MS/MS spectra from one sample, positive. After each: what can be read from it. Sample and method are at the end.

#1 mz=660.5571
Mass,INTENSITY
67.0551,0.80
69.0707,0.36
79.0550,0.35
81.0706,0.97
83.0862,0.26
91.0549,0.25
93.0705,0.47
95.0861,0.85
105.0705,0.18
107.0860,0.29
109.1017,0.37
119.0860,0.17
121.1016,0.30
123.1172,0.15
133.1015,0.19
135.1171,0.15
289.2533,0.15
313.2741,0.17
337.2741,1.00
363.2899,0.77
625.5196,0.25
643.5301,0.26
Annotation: Level 3: DG 18:2_20:3 | C41H70O5 | [M+NH4]+. Double-bond positions are not determined. Elutes at 13.2 min.
Peak formulas, by exact mass: m/z 67.0551 C5H7+; m/z 69.0707 C5H9+; m/z 79.0550 C6H7+; m/z 81.0706 C6H9+; m/z 83.0862 C6H11+; m/z 91.0549 C7H7+; m/z 93.0705 C7H9+; m/z 95.0861 C7H11+; m/z 105.0705 C8H9+; m/z 107.0860 C8H11+; m/z 109.1017 C8H13+; m/z 119.0860 C9H11+; m/z 121.1016 C9H13+; m/z 123.1172 C9H15+; m/z 133.1015 C10H13+; m/z 135.1171 C10H15+; m/z 289.2533 C20H33O+; m/z 313.2741 C19H37O3+; m/z 337.2741 C21H37O3+; m/z 363.2899 C23H39O3+; m/z 625.5196 C41H69O4+ (loss of H2O + NH3); m/z 643.5301 C41H71O5+ (loss of NH3)

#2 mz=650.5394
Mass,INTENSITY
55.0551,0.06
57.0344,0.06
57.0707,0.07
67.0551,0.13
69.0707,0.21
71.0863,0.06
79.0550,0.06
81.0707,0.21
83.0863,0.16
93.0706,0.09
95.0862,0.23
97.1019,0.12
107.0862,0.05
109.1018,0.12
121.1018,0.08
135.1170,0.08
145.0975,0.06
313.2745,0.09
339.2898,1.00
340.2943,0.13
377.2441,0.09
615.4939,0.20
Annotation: C39H72NO6+; most likely C39H68O6 as [M+NH4]+. No structure assigned. (p = 0.93). Elutes at 12.7 min.
Peak formulas, by exact mass: m/z 55.0551 C4H7+; m/z 57.0344 C3H5O+; m/z 57.0707 C4H9+; m/z 67.0551 C5H7+; m/z 69.0707 C5H9+; m/z 71.0863 C5H11+; m/z 79.0550 C6H7+; m/z 81.0707 C6H9+; m/z 83.0863 C6H11+; m/z 93.0706 C7H9+; m/z 95.0862 C7H11+; m/z 97.1019 C7H13+; m/z 107.0862 C8H11+; m/z 109.1018 C8H13+; m/z 121.1018 C9H13+; m/z 135.1170 C10H15+; m/z 313.2745 C19H37O3+; m/z 339.2898 C21H39O3+

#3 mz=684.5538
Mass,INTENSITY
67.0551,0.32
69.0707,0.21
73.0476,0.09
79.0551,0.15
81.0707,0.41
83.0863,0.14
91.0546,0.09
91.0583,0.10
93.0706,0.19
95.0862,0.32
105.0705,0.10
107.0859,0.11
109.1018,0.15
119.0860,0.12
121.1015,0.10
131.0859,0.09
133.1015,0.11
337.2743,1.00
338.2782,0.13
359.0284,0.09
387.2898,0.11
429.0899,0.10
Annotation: [M+NH4]+ of DG 18:2_22:5, C43H70O5 (rule-based lipid annotation). Elutes at 13.2 min.
Peak formulas, by exact mass: m/z 67.0551 C5H7+; m/z 69.0707 C5H9+; m/z 79.0551 C6H7+; m/z 81.0707 C6H9+; m/z 83.0863 C6H11+; m/z 91.0546 C7H7+; m/z 93.0706 C7H9+; m/z 95.0862 C7H11+; m/z 105.0705 C8H9+; m/z 107.0859 C8H11+; m/z 109.1018 C8H13+; m/z 119.0860 C9H11+; m/z 121.1015 C9H13+; m/z 131.0859 C10H11+; m/z 133.1015 C10H13+; m/z 337.2743 C21H37O3+; m/z 387.2898 C25H39O3+

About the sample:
Organism or sample type: Homo sapiens
Instrument: Q-Exactive
Preparation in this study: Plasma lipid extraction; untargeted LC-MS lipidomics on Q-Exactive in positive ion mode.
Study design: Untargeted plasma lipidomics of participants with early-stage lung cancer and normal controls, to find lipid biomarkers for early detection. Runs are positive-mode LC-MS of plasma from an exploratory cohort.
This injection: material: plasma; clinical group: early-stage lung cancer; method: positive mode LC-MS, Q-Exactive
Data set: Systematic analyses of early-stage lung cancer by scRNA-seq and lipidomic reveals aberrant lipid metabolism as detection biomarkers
